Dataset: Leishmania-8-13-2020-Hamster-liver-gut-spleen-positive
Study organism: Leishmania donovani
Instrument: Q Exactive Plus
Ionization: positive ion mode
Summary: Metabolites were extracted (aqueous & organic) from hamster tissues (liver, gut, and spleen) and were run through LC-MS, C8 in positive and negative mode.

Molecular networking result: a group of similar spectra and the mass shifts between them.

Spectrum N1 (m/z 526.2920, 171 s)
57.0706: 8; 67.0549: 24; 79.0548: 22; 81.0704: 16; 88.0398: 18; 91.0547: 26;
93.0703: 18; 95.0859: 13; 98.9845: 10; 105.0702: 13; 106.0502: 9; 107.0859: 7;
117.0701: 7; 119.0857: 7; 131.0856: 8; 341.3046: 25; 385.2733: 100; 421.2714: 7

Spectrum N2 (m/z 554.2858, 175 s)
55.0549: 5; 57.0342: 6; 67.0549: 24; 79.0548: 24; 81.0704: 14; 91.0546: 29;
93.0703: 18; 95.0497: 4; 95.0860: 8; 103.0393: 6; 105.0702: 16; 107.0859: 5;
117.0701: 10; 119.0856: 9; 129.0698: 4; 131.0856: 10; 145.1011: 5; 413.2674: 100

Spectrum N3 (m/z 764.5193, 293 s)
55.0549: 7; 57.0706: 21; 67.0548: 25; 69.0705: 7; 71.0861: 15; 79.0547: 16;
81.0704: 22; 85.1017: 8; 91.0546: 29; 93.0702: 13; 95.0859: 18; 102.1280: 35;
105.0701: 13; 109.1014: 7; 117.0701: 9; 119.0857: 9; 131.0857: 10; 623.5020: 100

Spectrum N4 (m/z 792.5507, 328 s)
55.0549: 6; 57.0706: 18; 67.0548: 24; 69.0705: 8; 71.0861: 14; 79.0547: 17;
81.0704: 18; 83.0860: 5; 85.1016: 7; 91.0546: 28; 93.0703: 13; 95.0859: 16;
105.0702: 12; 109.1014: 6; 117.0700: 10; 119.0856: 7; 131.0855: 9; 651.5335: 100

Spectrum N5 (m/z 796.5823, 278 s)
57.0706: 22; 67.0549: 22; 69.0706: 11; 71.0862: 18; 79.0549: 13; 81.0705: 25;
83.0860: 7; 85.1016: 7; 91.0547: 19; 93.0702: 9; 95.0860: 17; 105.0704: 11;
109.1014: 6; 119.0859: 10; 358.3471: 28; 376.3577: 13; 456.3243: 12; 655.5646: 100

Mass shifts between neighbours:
N3 to N4: +28.0314, +C2H4
N2 to N4: +238.2648, +C17H34
N1 to N4: +266.2587, +C18H34O
N4 to N5: +4.0316, +H4

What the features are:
N4: PE 40:6, C45H78NO8P, [M+H]+; phosphatidylethanolamine by its class-specific fragments.
N3: phosphatidylethanolamine; PE 38:6; C43H74NO8P; [M+H]+.
N2: Formula C28H44NO8P ([M+H]+), rings plus double bonds: 8. No structure assigned.
N1: Main product ions: 341.3046 C21H41O3+, 91.0547 C7H7+, 79.0548 C6H7+, 67.0549 C5H7+. Level 3: LPE 22:6 | C27H44NO7P | [M+H]+.
N5: Lipid: PE 40:4 (C45H82NO8P, [M+H]+).
